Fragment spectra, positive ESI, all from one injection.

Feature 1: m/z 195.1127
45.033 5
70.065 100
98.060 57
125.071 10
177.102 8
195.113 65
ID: Composition C10H15N2O2+; not identified further. Confidence 1.00. Elutes at 1.3 min. Collision energy 50.
Assigned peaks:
  195.113 = C10H15N2O2+ (precursor)
  177.102 = C10H13N2O+ (H2O lost)
  125.071 = C6H9N2O+ (C4H6O lost)
  98.060 = C5H8NO+ (C5H7NO lost)
  70.065 = C4H8N+ (C6H7NO2 lost)
  45.033 = C2H5O+ (C8H10N2O lost)

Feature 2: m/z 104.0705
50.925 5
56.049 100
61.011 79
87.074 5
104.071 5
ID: Composition C4H10NO2+; not identified further. Confidence 0.99. Elutes at 1.3 min. Collision energy 50.
Assigned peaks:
  104.071 = C4H10NO2+ (precursor)
  56.049 = C3H6N+ (CH4O2 lost)

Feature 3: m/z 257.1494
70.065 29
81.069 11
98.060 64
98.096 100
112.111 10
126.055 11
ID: Composition C12H21N2O4+; not identified further. Likely class: Carboxylic acids and derivatives. Confidence 0.90. Elutes at 1.3 min. Collision energy 50.
Assigned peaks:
  126.055 = C6H8NO2+ (C6H13NO2 lost)
  112.111 = C7H14N+ (C5H7NO4 lost)
  98.096 = C6H12N+ (C6H9NO4 lost)
  98.060 = C5H8NO+ (C7H13NO3 lost)
  81.069 = C6H9+ (C6H12N2O4 lost)
  70.065 = C4H8N+ (C8H13NO4 lost)
Structure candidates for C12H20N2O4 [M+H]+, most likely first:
  CCC(C)C(NC(=O)C1CCCN1C=O)C(=O)O (in silico) (0.06)
  CC(C)CC(NC(=O)C1CCCN1C=O)C(=O)O (in silico) (0.04)
  something else (0.90)

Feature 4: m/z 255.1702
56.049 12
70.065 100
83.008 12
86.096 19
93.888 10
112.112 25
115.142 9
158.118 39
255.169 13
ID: C13H23N2O3+; most likely C13H22N2O3 as [M+H]+. No structure assigned. Confidence 0.76. Elutes at 1.3 min. Collision energy 50.
Assigned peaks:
  255.169 = C13H23N2O3+ (precursor)
  158.118 = C8H16NO2+ (C5H7NO lost)
  112.112 = C7H14N+ (C6H9NO3 lost)
  86.096 = C5H12N+ (C8H11NO3 lost)
  70.065 = C4H8N+ (C9H15NO3 lost)
  56.049 = C3H6N+ (C10H17NO3 lost)

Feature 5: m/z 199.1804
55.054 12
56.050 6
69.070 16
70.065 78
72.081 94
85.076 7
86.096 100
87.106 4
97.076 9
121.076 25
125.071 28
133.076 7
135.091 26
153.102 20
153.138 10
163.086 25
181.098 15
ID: Composition C11H23N2O+; not identified further. Confidence 0.94. Elutes at 1.3 min. Collision energy 50.
Assigned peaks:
  153.138 = C9H17N2+ (C2H6O lost)
  97.076 = C5H9N2+ (C6H14O lost)
  86.096 = C5H12N+ (C6H11NO lost)
  85.076 = C4H9N2+ (C7H14O lost)
  72.081 = C4H10N+ (C7H13NO lost)
  70.065 = C4H8N+ (C7H15NO lost)
  69.070 = C5H9+ (C6H14N2O lost)
  56.050 = C3H6N+ (C8H17NO lost)
  55.054 = C4H7+ (C7H16N2O lost)

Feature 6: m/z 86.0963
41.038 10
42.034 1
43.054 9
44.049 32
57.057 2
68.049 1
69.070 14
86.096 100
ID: Composition C5H12N+; not identified further. May be an in-source fragment. Confidence 1.00. Elutes at 1.3 min. Collision energy 50.
Assigned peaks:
  86.096 = C5H12N+ (precursor)
  69.070 = C5H9+ (NH3 lost)
  44.049 = C2H6N+ (C3H6 lost)
  43.054 = C3H7+ (C2H5N lost)
  42.034 = C2H4N+ (C3H8 lost)
  41.038 = C3H5+ (C2H7N lost)

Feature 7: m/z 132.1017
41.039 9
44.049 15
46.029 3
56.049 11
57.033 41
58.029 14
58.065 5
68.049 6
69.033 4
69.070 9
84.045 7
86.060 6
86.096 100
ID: Composition C6H14NO2+; not identified further. Confidence 1.00. Elutes at 1.3 min. Collision energy 50.
Assigned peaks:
  86.096 = C5H12N+ (CH2O2 lost)
  86.060 = C4H8NO+ (C2H6O lost)
  84.045 = C4H6NO+ (C2H8O lost)
  69.070 = C5H9+ (CH5NO2 lost)
  68.049 = C4H6N+ (C2H8O2 lost)
  58.065 = C3H8N+ (C3H6O2 lost)
  58.029 = C2H4NO+ (C4H10O lost)
  57.033 = C3H5O+ (C3H9NO lost)
  56.049 = C3H6N+ (C3H8O2 lost)
  44.049 = C2H6N+ (C4H8O2 lost)
  41.039 = C3H5+ (C3H9NO2 lost)

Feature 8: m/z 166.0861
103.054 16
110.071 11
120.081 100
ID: Composition C9H12NO2+; not identified further. Likely class: Carboxylic acids and derivatives. May be an in-source fragment. Confidence 1.00. Elutes at 1.3 min. Collision energy 50.
Assigned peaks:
  120.081 = C8H10N+ (CH2O2 lost)
  103.054 = C8H7+ (CH5NO2 lost)

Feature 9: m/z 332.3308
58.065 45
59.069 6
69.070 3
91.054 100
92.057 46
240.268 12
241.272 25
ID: [M]+ of C23H42N: Benzyl-dimethyl-tetradecylammonium, CCCCCCCCCCCCCC[N+](C)(C)Cc1ccccc1, or an isomer much like it. Likely class: Benzene and substituted derivatives. Confidence 0.95. Elutes at 1.3 min. Collision energy 50.
Assigned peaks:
  240.268 = C16H34N+ (C7H8 lost)
  91.054 = C7H7+
  58.065 = C3H8N+
Structure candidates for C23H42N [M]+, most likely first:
  Benzyl-dimethyl-tetradecylammonium, CCCCCCCCCCCCCC[N+](C)(C)Cc1ccccc1 (0.95)
  something else (0.05)

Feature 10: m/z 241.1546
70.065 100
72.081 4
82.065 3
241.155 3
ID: C12H21N2O3+; most likely C12H20N2O3 as [M+H]+. No structure assigned. Likely class: Carboxylic acids and derivatives. Confidence 0.74. Elutes at 1.3 min. Collision energy 50.
Assigned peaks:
  241.155 = C12H21N2O3+ (precursor)
  72.081 = C4H10N+ (C8H11NO3 lost)
  70.065 = C4H8N+ (C8H13NO3 lost)
Structure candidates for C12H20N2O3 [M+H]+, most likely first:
  O=C(NC1(C(=O)O)CCCCC1)C1CCCN1 (0.41)
  something else (0.59)

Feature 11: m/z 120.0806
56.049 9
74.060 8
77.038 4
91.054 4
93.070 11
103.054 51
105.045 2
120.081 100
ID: Composition C8H10N+; not identified further. Confidence 1.00. Elutes at 1.3 min. Collision energy 50.
Assigned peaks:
  120.081 = C8H10N+ (precursor)
  103.054 = C8H7+ (NH3 lost)
  93.070 = C7H9+ (HCN lost)
  91.054 = C7H7+ (CH3N lost)
  77.038 = C6H5+ (C2H5N lost)
  56.049 = C3H6N+ (C5H4 lost)

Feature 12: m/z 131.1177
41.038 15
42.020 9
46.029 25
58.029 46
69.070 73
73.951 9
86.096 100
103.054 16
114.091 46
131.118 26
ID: C6H15N2O+; most likely C6H14N2O as [M+H]+. No structure assigned. Likely class: Carboxylic acids and derivatives. Confidence 0.96. Elutes at 1.3 min. Collision energy 50.
Assigned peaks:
  131.118 = C6H15N2O+ (precursor)
  114.091 = C6H12NO+ (NH3 lost)
  86.096 = C5H12N+ (CH3NO lost)
  69.070 = C5H9+ (CH6N2O lost)
  58.029 = C2H4NO+ (C4H11N lost)
  46.029 = CH4NO+ (C5H11N lost)
  41.038 = C3H5+ (C3H10N2O lost)
Structure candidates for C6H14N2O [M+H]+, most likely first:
  N-(5-aminopentyl)formamide, NCCCCCNC=O (0.45)
  something else (0.55)

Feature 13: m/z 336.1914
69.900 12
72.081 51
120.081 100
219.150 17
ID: Composition C17H26N3O4+; not identified further. Confidence 0.98. Elutes at 1.4 min. Collision energy 50.
Assigned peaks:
  219.150 = C13H19N2O+ (C4H7NO3 lost)
  120.081 = C8H10N+
  72.081 = C4H10N+
Structure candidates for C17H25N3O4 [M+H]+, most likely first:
  Phe-Val-Ala, CC(NC(=O)C(NC(=O)C(N)Cc1ccccc1)C(C)C)C(=O)O (0.06)
  Phe-Ala-Val, CC(NC(=O)C(N)Cc1ccccc1)C(=O)NC(C(=O)O)C(C)C (0.05)
  something else (0.89)

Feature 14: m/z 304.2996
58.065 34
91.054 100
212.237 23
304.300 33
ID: [M]+ of C21H38N: Benzododecinium, CCCCCCCCCCCC[N+](C)(C)Cc1ccccc1, or an isomer much like it. Confidence 0.97. Elutes at 1.4 min. Collision energy 50.
Assigned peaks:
  304.300 = C21H38N+ (precursor)
  212.237 = C14H30N+ (C7H8 lost)
  91.054 = C7H7+
  58.065 = C3H8N+
Structure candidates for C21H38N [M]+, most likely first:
  Benzododecinium, CCCCCCCCCCCC[N+](C)(C)Cc1ccccc1 (0.97)
  something else (0.03)

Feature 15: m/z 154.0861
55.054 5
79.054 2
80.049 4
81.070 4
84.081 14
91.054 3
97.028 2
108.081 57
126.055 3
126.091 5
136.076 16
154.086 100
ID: Composition C8H12NO2+; not identified further. Confidence 1.00. Elutes at 1.4 min. Collision energy 50.
Assigned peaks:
  154.086 = C8H12NO2+ (precursor)
  136.076 = C8H10NO+ (H2O lost)
  126.091 = C7H12NO+ (CO lost)
  126.055 = C6H8NO2+ (C2H4 lost)
  108.081 = C7H10N+ (CH2O2 lost)
  97.028 = C5H5O2+ (C3H7N lost)
  91.054 = C7H7+ (CH5NO2 lost)
  84.081 = C5H10N+ (C3H2O2 lost)
  81.070 = C6H9+ (C2H3NO2 lost)
  80.049 = C5H6N+ (C3H6O2 lost)
  79.054 = C6H7+ (C2H5NO2 lost)
  55.054 = C4H7+ (C4H5NO2 lost)
Structure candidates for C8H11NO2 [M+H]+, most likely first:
  3-pyrrolidin-1-yl-2H-furan-5-one, O=C1C=C(N2CCCC2)CO1 (0.13)
  something else (0.87)

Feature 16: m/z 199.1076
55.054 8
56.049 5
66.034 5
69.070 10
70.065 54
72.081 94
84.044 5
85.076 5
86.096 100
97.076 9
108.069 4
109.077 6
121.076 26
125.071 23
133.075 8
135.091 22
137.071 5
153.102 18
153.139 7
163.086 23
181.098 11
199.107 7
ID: Composition C9H15N2O3+; not identified further. Confidence 1.00. Elutes at 1.4 min. Collision energy 50.
Assigned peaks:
  199.107 = C9H15N2O3+ (precursor)
  181.098 = C9H13N2O2+ (H2O lost)
  163.086 = C9H11N2O+ (2 H2O lost)
  153.102 = C8H13N2O+ (CH2O2 lost)
  137.071 = C7H9N2O+ (C2H6O2 lost)
  135.091 = C8H11N2+ (CH2O2 + H2O lost)
  133.075 = C8H9N2+ (CH6O3 lost)
  125.071 = C6H9N2O+ (C3H6O2 lost)
  121.076 = C7H9N2+ (C2H6O3 lost)
  109.077 = C6H9N2+ (C3H6O3 lost)
  97.076 = C5H9N2+ (C4H6O3 lost)
  86.096 = C5H12N+ (C4H3NO3 lost)
  85.076 = C4H9N2+ (C5H6O3 lost)
  84.044 = C4H6NO+ (C5H9NO2 lost)
  72.081 = C4H10N+ (C5H5NO3 lost)
  70.065 = C4H8N+ (C5H7NO3 lost)
  69.070 = C5H9+ (C4H6N2O3 lost)
  66.034 = C4H4N+ (C5H11NO3 lost)
  56.049 = C3H6N+ (C6H9NO3 lost)
  55.054 = C4H7+ (C5H8N2O3 lost)

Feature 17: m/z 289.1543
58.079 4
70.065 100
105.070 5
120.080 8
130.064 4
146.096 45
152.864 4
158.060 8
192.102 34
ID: C16H21N2O3+; most likely C16H20N2O3 as [M+H]+. No structure assigned. Likely class: Carboxylic acids and derivatives. Confidence 0.94. Elutes at 1.4 min. Collision energy 50.
Assigned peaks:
  192.102 = C11H14NO2+ (C5H7NO lost)
  158.060 = C10H8NO+ (C6H13NO2 lost)
  146.096 = C10H12N+ (C6H9NO3 lost)
  130.064 = C9H8N+ (C7H13NO3 lost)
  120.080 = C8H10N+ (C8H11NO3 lost)
  105.070 = C8H9+ (C8H12N2O3 lost)
  70.065 = C4H8N+

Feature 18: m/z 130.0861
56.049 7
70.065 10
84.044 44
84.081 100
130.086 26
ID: C6H12NO2+; most likely C6H11NO2 as [M+H]+. No structure assigned. Likely class: Carboxylic acids and derivatives. Confidence 0.99. Elutes at 1.4 min. Collision energy 50.
Assigned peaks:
  130.086 = C6H12NO2+ (precursor)
  84.081 = C5H10N+ (CH2O2 lost)
  84.044 = C4H6NO+ (C2H6O lost)
  70.065 = C4H8N+ (C2H4O2 lost)
  56.049 = C3H6N+ (C3H6O2 lost)
Structure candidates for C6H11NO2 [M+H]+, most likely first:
  Pipecolic acid, O=C(O)C1CCCCN1 (0.35)
  something else (0.65)

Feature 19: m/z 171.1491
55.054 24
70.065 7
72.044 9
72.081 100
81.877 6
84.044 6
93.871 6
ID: Composition C9H19N2O+; not identified further. Likely class: Carboxylic acids and derivatives. Confidence 1.00. Elutes at 1.4 min. Collision energy 50.
Assigned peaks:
  84.044 = C4H6NO+ (C5H13N lost)
  72.081 = C4H10N+ (C5H9NO lost)
  72.044 = C3H6NO+ (C6H13N lost)
  70.065 = C4H8N+ (C5H11NO lost)
  55.054 = C4H7+ (C5H12N2O lost)
Structure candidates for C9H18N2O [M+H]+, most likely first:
  CC(C)C(N)C(=O)N1CCCC1 (0.10)
  something else (0.90)

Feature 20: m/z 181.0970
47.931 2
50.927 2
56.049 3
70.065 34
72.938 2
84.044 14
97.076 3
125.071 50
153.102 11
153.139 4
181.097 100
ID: Composition C9H13N2O2+; not identified further. Confidence 0.99. Elutes at 1.4 min. Collision energy 50.
Assigned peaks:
  181.097 = C9H13N2O2+ (precursor)
  153.102 = C8H13N2O+ (CO lost)
  125.071 = C6H9N2O+ (C3H4O lost)
  97.076 = C5H9N2+ (C4H4O2 lost)
  84.044 = C4H6NO+ (C5H7NO lost)
  70.065 = C4H8N+ (C5H5NO2 lost)
  56.049 = C3H6N+ (C6H7NO2 lost)

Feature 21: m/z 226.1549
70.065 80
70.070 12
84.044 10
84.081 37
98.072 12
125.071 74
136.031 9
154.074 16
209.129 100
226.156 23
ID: Composition C11H20N3O2+; not identified further. Confidence 0.99. Elutes at 1.4 min. Collision energy 50.
Assigned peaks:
  226.156 = C11H20N3O2+ (precursor)
  209.129 = C11H17N2O2+ (NH3 lost)
  154.074 = C7H10N2O2+•
  125.071 = C6H9N2O+ (C5H11NO lost)
  98.072 = C4H8N3+ (C7H12O2 lost)
  84.081 = C5H10N+ (C6H10N2O2 lost)
  84.044 = C4H6NO+ (C7H14N2O lost)
  70.065 = C4H8N+ (C7H12N2O2 lost)

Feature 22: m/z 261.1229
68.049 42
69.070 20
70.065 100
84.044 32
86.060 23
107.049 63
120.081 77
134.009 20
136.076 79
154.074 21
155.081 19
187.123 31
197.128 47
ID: [M+H]+ of C14H16N2O3. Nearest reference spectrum cyclo(tyrosyl-prolyl), O=C1C(Cc2ccc(O)cc2)N=C(O)C2CCCN12; the fit is partial, so an isomer is as likely. Elutes at 1.4 min. Collision energy 50.
Assigned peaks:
  155.081 = C7H11N2O2+ (C7H6O lost)
  136.076 = C8H10NO+ (C6H7NO2 lost)
  120.081 = C8H10N+ (C6H7NO3 lost)
  107.049 = C7H7O+ (C7H10N2O2 lost)
  84.044 = C4H6NO+ (C10H11NO2 lost)
  70.065 = C4H8N+ (C10H9NO3 lost)

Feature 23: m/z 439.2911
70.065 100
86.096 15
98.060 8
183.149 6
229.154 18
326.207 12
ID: C22H39N4O5+; most likely C22H38N4O5 as [M+H]+. No structure assigned. Confidence 0.99. Elutes at 1.4 min. Collision energy 50.
Assigned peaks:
  326.207 = C16H28N3O4+ (C6H11NO lost)
  229.154 = C11H21N2O3+
  183.149 = C10H19N2O+
  98.060 = C5H8NO+
  86.096 = C5H12N+
  70.065 = C4H8N+
Structure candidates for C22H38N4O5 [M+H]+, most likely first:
  CC(C)CC(N)C(=O)N1CCCC1C(=O)N1CCCC1C(=O)NC(CC(C)C)C(=O)O (0.04)
  CCC(C)C(NC(=O)C1CCCN1C(=O)C1CCCN1C(=O)C(N)CC(C)C)C(=O)O (in silico) (0.04)
  CCC(C)C(N)C(=O)N1CCCC1C(=O)N1CCCC1C(=O)NC(C(=O)O)C(C)CC (in silico) (0.03)
  CCC(C)C(N)C(=O)N1CCCC1C(=O)N1CCCC1C(=O)NC(CC(C)C)C(=O)O (in silico) (0.03)
  something else (0.86)

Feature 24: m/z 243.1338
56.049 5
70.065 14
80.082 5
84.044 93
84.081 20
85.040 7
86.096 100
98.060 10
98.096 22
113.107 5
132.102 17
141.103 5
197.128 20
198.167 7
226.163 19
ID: Composition C11H19N2O4+; not identified further. Confidence 1.00. Elutes at 1.4 min. Collision energy 50.
Assigned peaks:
  197.128 = C10H17N2O2+ (CH2O2 lost)
  141.103 = C7H13N2O+ (C4H6O3 lost)
  132.102 = C6H14NO2+ (C5H5NO2 lost)
  113.107 = C6H13N2+ (C5H6O4 lost)
  98.096 = C6H12N+ (C5H7NO4 lost)
  98.060 = C5H8NO+ (C6H11NO3 lost)
  86.096 = C5H12N+ (C6H7NO4 lost)
  85.040 = C3H5N2O+ (C8H14O3 lost)
  84.081 = C5H10N+ (C6H9NO4 lost)
  84.044 = C4H6NO+ (C7H13NO3 lost)
  70.065 = C4H8N+ (C7H11NO4 lost)
  56.049 = C3H6N+ (C8H13NO4 lost)

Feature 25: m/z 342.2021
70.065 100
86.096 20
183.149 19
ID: C16H28N3O5+; most likely C16H27N3O5 as [M+H]+. No structure assigned. Confidence 0.98. Elutes at 1.4 min. Collision energy 50.
Assigned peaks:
  183.149 = C10H19N2O+ (C6H9NO4 lost)
  86.096 = C5H12N+
  70.065 = C4H8N+

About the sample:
MS platform: Thermo Orbitrap Exploris 240
This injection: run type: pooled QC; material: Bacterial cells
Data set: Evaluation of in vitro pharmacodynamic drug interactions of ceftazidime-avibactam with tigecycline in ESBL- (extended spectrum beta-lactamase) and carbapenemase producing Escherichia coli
